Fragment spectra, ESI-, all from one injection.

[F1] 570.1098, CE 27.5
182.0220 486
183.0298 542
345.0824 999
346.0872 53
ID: No annotation.

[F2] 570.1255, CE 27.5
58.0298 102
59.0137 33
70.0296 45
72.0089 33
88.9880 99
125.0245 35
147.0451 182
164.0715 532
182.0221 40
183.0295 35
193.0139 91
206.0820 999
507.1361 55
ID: Unknown.

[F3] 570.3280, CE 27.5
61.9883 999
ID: No confident match or formula.

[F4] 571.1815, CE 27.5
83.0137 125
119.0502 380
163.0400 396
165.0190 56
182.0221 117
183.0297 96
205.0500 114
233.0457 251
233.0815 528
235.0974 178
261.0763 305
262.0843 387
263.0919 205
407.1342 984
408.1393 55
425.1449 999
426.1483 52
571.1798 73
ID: Likely formula C29H32O12 ([M-H]-, ion C29H31O12-). Estimated probability 0.99.
Peak assignments: 83.0137: C4H3O2-; 119.0502: C8H7O-; 163.0400: C9H7O3-; 165.0190: C8H5O4-; 182.0221: C8H6O5-•; 183.0297: C8H7O5-; 233.0457: C12H9O5-; 233.0815: C13H13O4-; 235.0974: C13H15O4-; 261.0763: C14H13O5-; 262.0843: C14H14O5-•; 263.0919: C14H15O5-; 407.1342: C20H23O9- (C9H8O3 lost); 425.1449: C20H25O10- (C9H6O2 lost); 571.1798: precursor

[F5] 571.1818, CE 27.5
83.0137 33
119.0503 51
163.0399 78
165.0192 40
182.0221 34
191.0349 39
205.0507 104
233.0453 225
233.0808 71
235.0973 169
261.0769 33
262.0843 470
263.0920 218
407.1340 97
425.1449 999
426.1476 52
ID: Likely formula C29H32O12 ([M-H]-, ion C29H31O12-). Estimated probability 0.98.
Peak assignments: 119.0503: C8H7O-; 163.0399: C9H7O3-; 165.0192: C8H5O4-; 205.0507: C11H9O4-; 233.0453: C12H9O5-; 235.0973: C13H15O4-; 262.0843: C14H14O5-•; 263.0920: C14H15O5-; 407.1340: C20H23O9- (C9H8O3 lost); 425.1449: C20H25O10- (C9H6O2 lost)

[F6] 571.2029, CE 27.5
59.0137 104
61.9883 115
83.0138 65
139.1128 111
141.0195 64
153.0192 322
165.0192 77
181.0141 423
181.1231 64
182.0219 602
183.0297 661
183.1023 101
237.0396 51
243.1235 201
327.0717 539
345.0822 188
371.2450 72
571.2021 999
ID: Ion formula probably C26H35O14-. Estimated probability 0.81.
Peak assignments: 59.0137: C2H3O2-; 83.0138: C4H3O2-; 139.1128: C9H15O-; 141.0195: C6H5O4-; 153.0192: C7H5O4-; 165.0192: C8H5O4-; 181.0141: C8H5O5-; 181.1231: C11H17O2-; 182.0219: C8H6O5-•; 183.0297: C8H7O5-; 183.1023: C10H15O3-; 243.1235: C12H19O5-; 327.0717: C14H15O9-; 345.0822: C14H17O10-; 571.2021: precursor

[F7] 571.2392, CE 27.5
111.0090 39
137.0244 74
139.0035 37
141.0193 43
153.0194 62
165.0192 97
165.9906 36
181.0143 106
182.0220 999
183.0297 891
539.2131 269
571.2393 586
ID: Formula only (level 4): C27H40O13, [M-H]-.
Peak assignments: 137.0244: C7H5O3-; 141.0193: C6H5O4-; 153.0194: C7H5O4-; 165.0192: C8H5O4-; 181.0143: C8H5O5-; 182.0220: C8H6O5-•; 183.0297: C8H7O5-; 539.2131: C26H35O12- (CH4O lost); 571.2393: precursor

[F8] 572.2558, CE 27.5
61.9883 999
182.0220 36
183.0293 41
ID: Unknown.

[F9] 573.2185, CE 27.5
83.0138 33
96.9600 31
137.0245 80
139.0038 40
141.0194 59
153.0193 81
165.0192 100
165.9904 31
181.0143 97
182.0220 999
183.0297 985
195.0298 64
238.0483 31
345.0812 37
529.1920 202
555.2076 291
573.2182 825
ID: Level 4: C26H38O14 | [M-H]-.
Peak assignments: 137.0245: C7H5O3-; 141.0194: C6H5O4-; 153.0193: C7H5O4-; 165.0192: C8H5O4-; 181.0143: C8H5O5-; 182.0220: C8H6O5-•; 183.0297: C8H7O5-; 195.0298: C9H7O5-; 529.1920: C24H33O13- (C2H4O lost); 555.2076: C26H35O13- (H2O lost); 573.2182: precursor

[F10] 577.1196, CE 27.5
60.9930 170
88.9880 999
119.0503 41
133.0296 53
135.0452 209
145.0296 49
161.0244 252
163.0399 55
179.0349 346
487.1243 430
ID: Ion formula probably C26H25O15-. Estimated probability 0.81.
Peak assignments: 60.9930: CHO3-; 88.9880: C2HO4-; 119.0503: C8H7O-; 133.0296: C8H5O2-; 135.0452: C8H7O2-; 145.0296: C9H5O2-; 161.0244: C9H5O3-; 163.0399: C9H7O3-; 179.0349: C9H7O4-; 487.1243: C24H23O11- (C2H2O4 lost)

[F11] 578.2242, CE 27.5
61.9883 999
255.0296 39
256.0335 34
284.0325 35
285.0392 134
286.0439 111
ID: Unassigned.

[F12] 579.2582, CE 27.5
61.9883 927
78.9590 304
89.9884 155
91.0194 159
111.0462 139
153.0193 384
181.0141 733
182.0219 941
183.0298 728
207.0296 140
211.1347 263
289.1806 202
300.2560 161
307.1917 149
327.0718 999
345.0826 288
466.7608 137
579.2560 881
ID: No confident match or formula.

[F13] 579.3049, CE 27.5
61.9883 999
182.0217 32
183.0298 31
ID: Unknown.

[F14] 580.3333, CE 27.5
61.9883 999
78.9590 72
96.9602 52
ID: No annotation.

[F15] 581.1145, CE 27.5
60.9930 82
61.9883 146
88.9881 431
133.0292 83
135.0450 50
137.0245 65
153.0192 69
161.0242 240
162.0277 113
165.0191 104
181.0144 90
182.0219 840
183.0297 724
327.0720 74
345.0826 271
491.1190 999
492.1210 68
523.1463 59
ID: The ion is C25H25O16-. Estimated probability 0.92.
Peak assignments: 60.9930: CHO3-; 88.9881: C2HO4-; 133.0292: C8H5O2-; 135.0450: C8H7O2-; 137.0245: C7H5O3-; 153.0192: C7H5O4-; 161.0242: C9H5O3-; 165.0191: C8H5O4-; 181.0144: C8H5O5-; 182.0219: C8H6O5-•; 183.0297: C8H7O5-; 327.0720: C14H15O9-; 345.0826: C14H17O10-; 491.1190: C23H23O12- (C2H2O4 lost)

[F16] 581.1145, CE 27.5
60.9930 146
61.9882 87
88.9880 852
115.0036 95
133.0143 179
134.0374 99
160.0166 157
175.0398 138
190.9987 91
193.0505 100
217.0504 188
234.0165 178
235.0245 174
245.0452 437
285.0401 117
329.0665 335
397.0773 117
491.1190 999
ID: Formula C25H26O16 ([M-H]-), rings plus double bonds: 13. No structure assigned.
Peak assignments: 60.9930: CHO3-; 88.9880: C2HO4-; 115.0036: C4H3O4-; 133.0143: C4H5O5-; 175.0398: C10H7O3-; 193.0505: C10H9O4-; 217.0504: C12H9O4-; 234.0165: C11H6O6-•; 235.0245: C11H7O6-; 245.0452: C13H9O5-; 285.0401: C15H9O6-; 329.0665: C17H13O7-; 397.0773: C17H17O11- (C8H8O5 lost); 491.1190: C23H23O12- (C2H2O4 lost)

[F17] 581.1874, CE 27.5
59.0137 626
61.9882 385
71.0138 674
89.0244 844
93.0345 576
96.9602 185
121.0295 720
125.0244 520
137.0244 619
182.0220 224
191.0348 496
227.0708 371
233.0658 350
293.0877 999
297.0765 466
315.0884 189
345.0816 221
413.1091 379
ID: The ion is C27H33O14-. Estimated probability 0.97.
Peak assignments: 59.0137: C2H3O2-; 71.0138: C3H3O2-; 89.0244: C3H5O3-; 93.0345: C6H5O-; 121.0295: C7H5O2-; 125.0244: C6H5O3-; 137.0244: C7H5O3-; 182.0220: C8H6O5-•; 191.0348: C10H7O4-; 293.0877: C11H17O9-; 297.0765: C17H13O5-; 315.0884: C17H15O6-; 413.1091: C18H21O11- (C9H12O3 lost)

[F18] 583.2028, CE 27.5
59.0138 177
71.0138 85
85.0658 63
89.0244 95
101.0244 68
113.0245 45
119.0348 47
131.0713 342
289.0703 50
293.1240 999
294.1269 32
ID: Likely formula C27H36O14 ([M-H]-, ion C27H35O14-). Estimated probability 0.85.
Peak assignments: 59.0138: C2H3O2-; 71.0138: C3H3O2-; 85.0658: C5H9O-; 89.0244: C3H5O3-; 101.0244: C4H5O3-; 113.0245: C5H5O3-; 119.0348: C4H7O4-; 131.0713: C6H11O3-; 293.1240: C12H21O8-

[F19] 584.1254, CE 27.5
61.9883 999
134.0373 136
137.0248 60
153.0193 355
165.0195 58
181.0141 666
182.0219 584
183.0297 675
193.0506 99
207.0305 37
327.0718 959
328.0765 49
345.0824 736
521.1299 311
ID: Formula only (level 4): ion C24H26NO16-; adduct uncertain.
Peak assignments: 134.0373: C8H6O2-•; 137.0248: C7H5O3-; 153.0193: C7H5O4-; 165.0195: C8H5O4-; 181.0141: C8H5O5-; 182.0219: C8H6O5-•; 183.0297: C8H7O5-; 193.0506: C10H9O4-; 327.0718: C14H15O9-; 345.0824: C14H17O10-

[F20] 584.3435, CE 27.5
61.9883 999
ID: Not annotated.

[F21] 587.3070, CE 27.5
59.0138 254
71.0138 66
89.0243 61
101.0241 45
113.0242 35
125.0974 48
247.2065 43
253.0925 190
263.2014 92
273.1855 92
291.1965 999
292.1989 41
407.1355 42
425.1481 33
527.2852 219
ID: The ion is C29H47O12-. Estimated probability 0.99.
Peak assignments: 59.0138: C2H3O2-; 71.0138: C3H3O2-; 89.0243: C3H5O3-; 101.0241: C4H5O3-; 125.0974: C8H13O-; 247.2065: C17H27O-; 253.0925: C9H17O8-; 263.2014: C17H27O2-; 273.1855: C18H25O2-; 291.1965: C18H27O3-; 527.2852: C27H43O10- (C2H4O2 lost)

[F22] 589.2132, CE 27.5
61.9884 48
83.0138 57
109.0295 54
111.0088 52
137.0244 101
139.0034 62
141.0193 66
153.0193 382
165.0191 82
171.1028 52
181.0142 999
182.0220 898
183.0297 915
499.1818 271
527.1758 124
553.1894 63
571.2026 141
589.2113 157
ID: Likely formula C26H38O15 ([M-H]-, ion C26H37O15-). Estimated probability 0.89.
Peak assignments: 83.0138: C4H3O2-; 109.0295: C6H5O2-; 111.0088: C5H3O3-; 137.0244: C7H5O3-; 141.0193: C6H5O4-; 153.0193: C7H5O4-; 165.0191: C8H5O4-; 171.1028: C9H15O3-; 181.0142: C8H5O5-; 182.0220: C8H6O5-•; 183.0297: C8H7O5-; 499.1818: C23H31O12- (C3H6O3 lost); 527.1758: C24H31O13- (C2H6O2 lost); 571.2026: C26H35O14- (H2O lost); 589.2113: precursor

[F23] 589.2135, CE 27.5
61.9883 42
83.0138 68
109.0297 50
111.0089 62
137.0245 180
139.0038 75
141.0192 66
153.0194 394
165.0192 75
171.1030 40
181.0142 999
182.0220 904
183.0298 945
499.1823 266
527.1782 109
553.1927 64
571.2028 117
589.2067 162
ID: Likely formula C26H38O15 ([M-H]-, ion C26H37O15-). Estimated probability 0.89.
Peak assignments: 83.0138: C4H3O2-; 109.0297: C6H5O2-; 111.0089: C5H3O3-; 137.0245: C7H5O3-; 141.0192: C6H5O4-; 153.0194: C7H5O4-; 165.0192: C8H5O4-; 171.1030: C9H15O3-; 181.0142: C8H5O5-; 182.0220: C8H6O5-•; 183.0298: C8H7O5-; 499.1823: C23H31O12- (C3H6O3 lost); 527.1782: C24H31O13- (C2H6O2 lost); 553.1927: C26H33O13- (2 H2O lost); 571.2028: C26H35O14- (H2O lost)

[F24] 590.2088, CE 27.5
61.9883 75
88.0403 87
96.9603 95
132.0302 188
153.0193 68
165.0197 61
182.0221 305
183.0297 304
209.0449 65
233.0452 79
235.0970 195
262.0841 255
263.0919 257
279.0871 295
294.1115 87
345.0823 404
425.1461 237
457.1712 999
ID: Formula C25H37NO15 ([M-H]-), rings plus double bonds: 8. No structure assigned.
Peak assignments: 88.0403: C3H6NO2-; 132.0302: C4H6NO4-; 153.0193: C7H5O4-; 165.0197: C8H5O4-; 182.0221: C8H6O5-•; 183.0297: C8H7O5-; 233.0452: C12H9O5-; 235.0970: C13H15O4-; 262.0841: C14H14O5-•; 263.0919: C14H15O5-; 279.0871: C14H15O6-; 345.0823: C14H17O10-; 425.1461: C20H25O10- (C5H11NO5 lost); 457.1712: C21H29O11- (C4H7NO4 lost)

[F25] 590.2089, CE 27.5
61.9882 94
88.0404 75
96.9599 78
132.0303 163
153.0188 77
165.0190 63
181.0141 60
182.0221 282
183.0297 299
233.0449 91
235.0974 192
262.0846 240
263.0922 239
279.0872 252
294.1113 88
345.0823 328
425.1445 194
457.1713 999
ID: Unassigned.

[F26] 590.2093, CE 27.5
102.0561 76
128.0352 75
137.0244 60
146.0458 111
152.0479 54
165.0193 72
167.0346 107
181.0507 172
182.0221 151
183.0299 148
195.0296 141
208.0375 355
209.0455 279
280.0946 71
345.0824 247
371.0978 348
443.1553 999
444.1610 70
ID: Best formula C25H37NO15 as [M-H]-; not identified further.
Peak assignments: 102.0561: C4H8NO2-; 128.0352: C5H6NO3-; 137.0244: C7H5O3-; 146.0458: C5H8NO4-; 165.0193: C8H5O4-; 167.0346: C8H7O4-; 181.0507: C9H9O4-; 182.0221: C8H6O5-•; 183.0299: C8H7O5-; 195.0296: C9H7O5-; 208.0375: C10H8O5-•; 209.0455: C10H9O5-; 345.0824: C14H17O10-; 371.0978: C16H19O10-; 443.1553: C20H27O11- (C5H9NO4 lost)

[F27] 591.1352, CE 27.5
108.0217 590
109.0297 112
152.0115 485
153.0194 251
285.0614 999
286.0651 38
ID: Ion formula probably C27H27O15-. Estimated probability 0.53.
Peak assignments: 108.0217: C6H4O2-•; 109.0297: C6H5O2-; 152.0115: C7H4O4-•; 153.0194: C7H5O4-; 285.0614: C12H13O8-

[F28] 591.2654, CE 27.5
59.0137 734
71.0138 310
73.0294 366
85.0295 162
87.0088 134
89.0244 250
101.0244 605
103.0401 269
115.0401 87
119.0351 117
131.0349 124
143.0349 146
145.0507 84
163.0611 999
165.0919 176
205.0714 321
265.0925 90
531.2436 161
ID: The ion is C27H43O14-. Estimated probability 0.98.
Peak assignments: 59.0137: C2H3O2-; 71.0138: C3H3O2-; 73.0294: C3H5O2-; 85.0295: C4H5O2-; 87.0088: C3H3O3-; 89.0244: C3H5O3-; 101.0244: C4H5O3-; 103.0401: C4H7O3-; 115.0401: C5H7O3-; 119.0351: C4H7O4-; 131.0349: C5H7O4-; 143.0349: C6H7O4-; 145.0507: C6H9O4-; 163.0611: C6H11O5-; 165.0919: C10H13O2-; 205.0714: C8H13O6-; 265.0925: C10H17O8-; 531.2436: C25H39O12- (C2H4O2 lost)

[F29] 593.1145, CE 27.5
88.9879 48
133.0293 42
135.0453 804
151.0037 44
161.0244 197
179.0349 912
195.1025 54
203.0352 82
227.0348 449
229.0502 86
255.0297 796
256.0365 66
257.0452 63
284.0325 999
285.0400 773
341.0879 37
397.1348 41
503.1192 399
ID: Likely formula C26H26O16 ([M-H]-, ion C26H25O16-). Class: Flavonoids. Estimated probability 0.84.
Peak assignments: 88.9879: C2HO4-; 133.0293: C8H5O2-; 135.0453: C8H7O2-; 161.0244: C9H5O3-; 179.0349: C9H7O4-; 195.1025: C11H15O3-; 203.0352: C11H7O4-; 227.0348: C13H7O4-; 229.0502: C13H9O4-; 257.0452: C14H9O5-; 284.0325: C15H8O6-•; 285.0400: C15H9O6-; 503.1192: C24H23O12- (C2H2O4 lost)

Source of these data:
Organism listed for the study: Pleuropterus multiflorus
Acquired on: Q Exactive
Project: Reference metabolome of Pleuropterus multiflorus, several tissues, redundant spectra removed
